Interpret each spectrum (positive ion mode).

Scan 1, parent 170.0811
55.0541:192[C4H7+] 60.0442:104[C2H6NO+] 82.0648:414[C5H8N+ (C3H4O3 lost)] 83.0488:411[C5H7O+ (C3H5NO2 lost)] 84.0441:133[C4H6NO+ (C4H6O2 lost)] 100.0754:333[C5H10NO+ (C3H2O2 lost)] 110.0598:552[C6H8NO+ (C2H4O2 lost)] 111.0438:504[C6H7O2+ (C2H5NO lost)] 128.0704:999[C6H10NO2+ (C2H2O lost)] 170.0810:173[C8H12NO3+ (precursor)]
-> The ion is C8H12NO3+. RT 1.6 min.

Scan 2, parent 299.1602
110.0598:51[C6H8NO+] 224.1152:52[C11H16N2O3+•] 225.1234:65[C11H17N2O3+ (C3H6O2 lost)] 239.1393:46[C12H19N2O3+ (C2H4O2 lost)] 253.1184:91[C12H17N2O4+ (C2H6O lost)] 255.0973:147[C11H15N2O5+ (C3H8 lost)] 281.1135:99 281.1501:62 284.1364:85[C13H20N2O5+•] 299.1605:999[C14H23N2O5+ (precursor)]
-> Ion C14H23N2O5+, likely [M+H]+ of C14H22N2O5; structure open. RT 1.6 min.

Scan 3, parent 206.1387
60.0442:144[C2H6NO+] 73.0519:133 74.0597:104[C3H8NO+] 88.0754:999[C4H10NO+] 113.0594:101[C6H9O2+ (C3H11NO2 lost)] 114.0546:85 132.1016:409[C6H14NO2+ (C3H6O2 lost)] 160.1119:102 164.0703:87 188.0704:90
-> The ion is C9H20NO4+. RT 1.6 min.

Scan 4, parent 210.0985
57.0446:37[C2H5N2+] 87.0438:29[C4H7O2+] 126.0660:95[C5H8N3O+ (C3H4N2O lost)] 150.0911:20 153.0532:16 154.0610:51[C6H8N3O2+ (C2H4N2 lost)] 164.0704:16 192.1018:38 195.0750:334[C7H9N5O2+•] 210.0984:999[C8H12N5O2+ (precursor)]
-> Ion C8H12N5O2+, likely [M+H]+ of C8H11N5O2; structure open. RT 1.7 min.
Ranked candidates for C8H11N5O2 [M+H]+: 0.08 8-hydroxy-6-imino-1,3,9-trimethylpurin-2-one, Cn1c(=N)c2nc(O)n(C)c2n(C)c1=O; 0.06 2-amino-6-methoxy-7,9-dimethylpurin-8-one, COc1nc(N)nc2c1n(C)c(=O)n2C; 0.04 8-Aminocaffeine, Cn1c(=O)c2c(nc(N)n2C)n(C)c1=O; 0.03 Cn1c(=O)c2c(nc(O)n2C)n(C)c1=N (in silico); 0.79 none of these

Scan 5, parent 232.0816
83.0488:50[C5H7O+] 84.0441:989[C4H6NO+] 96.0441:71[C5H6NO+] 98.0598:162[C5H8NO+] 111.0438:79[C6H7O2+] 126.0548:999[C6H8NO2+] 138.0548:325[C7H8NO2+ (C2H6O4 lost)] 140.0705:113[C7H10NO2+ (C2H4O4 lost)] 154.0498:260[C7H8NO3+ (C2H6O3 lost)] 196.0605:120[C9H10NO4+ (2 H2O lost)]
-> The ion is C9H14NO6+. RT 1.7 min.

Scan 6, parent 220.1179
60.0443:82[C2H6NO+] 82.0649:105[C5H8N+] 83.0489:176[C5H7O+] 84.0442:247[C4H6NO+] 110.0599:140[C6H8NO+] 111.0439:536[C6H7O2+] 126.0548:212[C6H8NO2+ (C3H10O3 lost)] 128.0705:999[C6H10NO2+ (C3H8O3 lost)] 170.0811:731[C8H12NO3+ (CH6O2 lost)] 188.0917:91[C8H14NO4+ (CH4O lost)]
-> The ion is C9H18NO5+. RT 1.8 min.

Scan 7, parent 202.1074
60.0442:480[C2H6NO+] 75.0438:383[C3H7O2+] 83.0488:999[C5H7O+] 84.0441:473[C4H6NO+] 99.0438:327[C5H7O2+] 100.0754:311[C5H10NO+] 110.0598:377[C6H8NO+ (C3H8O3 lost)] 111.0438:784[C6H7O2+ (C3H9NO2 lost)] 142.0860:409[C7H12NO2+ (C2H4O2 lost)] 202.1076:737[C9H16NO4+ (precursor)]
-> The ion is C9H16NO4+. RT 1.8 min.

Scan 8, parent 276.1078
84.0439:96[C4H6NO+] 96.0439:107[C5H6NO+] 98.0595:234[C5H8NO+] 99.0435:100[C5H7O2+] 126.0544:242[C6H8NO2+] 138.0544:999[C7H8NO2+] 144.0649:278[C6H10NO3+] 168.0648:121[C8H10NO3+] 186.0753:86[C8H12NO4+ (C3H6O3 lost)] 198.1117:120[C10H16NO3+ (CH2O4 lost)]
-> The ion is C11H18NO7+. Class: Organooxygen compounds. RT 1.8 min.

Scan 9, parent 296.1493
88.0388:127[C3H6NO2+] 136.0612:42 178.0855:69[C10H12NO2+] 194.1167:34[C11H16NO2+] 236.1272:112[C13H18NO3+ (C2H4O2 lost)] 238.1063:81[C12H16NO4+ (C3H6O lost)] 278.1011:46 278.1376:46[C15H20NO4+ (H2O lost)] 278.1739:44 296.1482:999[C15H22NO5+ (precursor)]
-> The ion is C15H22NO5+. RT 1.8 min.

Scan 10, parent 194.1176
120.0807:31[C8H10N+ (C3H6O2 lost)] 121.0885:226[C8H11N+•] 134.0964:23[C9H12N+ (C2H4O2 lost)] 135.0440:92[C8H7O2+ (C3H9N lost)] 148.0757:30[C9H10NO+ (C2H6O lost)] 148.1121:41[C10H14N+ (CH2O2 lost)] 162.0914:34[C10H12NO+ (CH4O lost)] 176.0706:24 176.1070:34[C11H14NO+ (H2O lost)] 194.1177:999[C11H16NO2+ (precursor)]
-> The ion is C11H16NO2+. RT 1.8 min.

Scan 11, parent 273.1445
82.0647:99[C5H8N+] 86.0596:114[C4H8NO+] 88.0753:340[C4H10NO+] 110.0597:260[C6H8NO+] 182.0809:124[C9H12NO3+ (C3H9NO2 lost)] 213.1231:252[C10H17N2O3+ (C2H4O2 lost)] 214.1071:387[C10H16NO4+ (C2H5NO lost)] 231.1337:999[C10H19N2O4+ (C2H2O lost)] 255.1339:110[C12H19N2O4+ (H2O lost)] 273.1444:286[C12H21N2O5+ (precursor)]
-> The ion is C12H21N2O5+. RT 1.8 min.

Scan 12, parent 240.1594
99.0437:46[C5H7O2+] 127.0387:37[C6H7O3+] 150.0910:28[C9H12NO+ (C4H10O2 lost)] 166.1224:43[C10H16NO+ (C3H6O2 lost)] 180.1379:27[C11H18NO+ (C2H4O2 lost)] 212.1277:30[C11H18NO3+ (C2H4 lost)] 222.0757:33 222.1121:33 222.1485:77[C13H20NO2+ (H2O lost)] 240.1591:999[C13H22NO3+ (precursor)]
-> The ion is C13H22NO3+. RT 1.8 min.

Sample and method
Acquired on: Orbitrap Fusion Lumos
Sample: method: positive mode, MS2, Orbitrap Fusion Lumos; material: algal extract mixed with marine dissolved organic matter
Data set: DOM LCMS-Interlab Study 2021 Lab5, version 2
Repository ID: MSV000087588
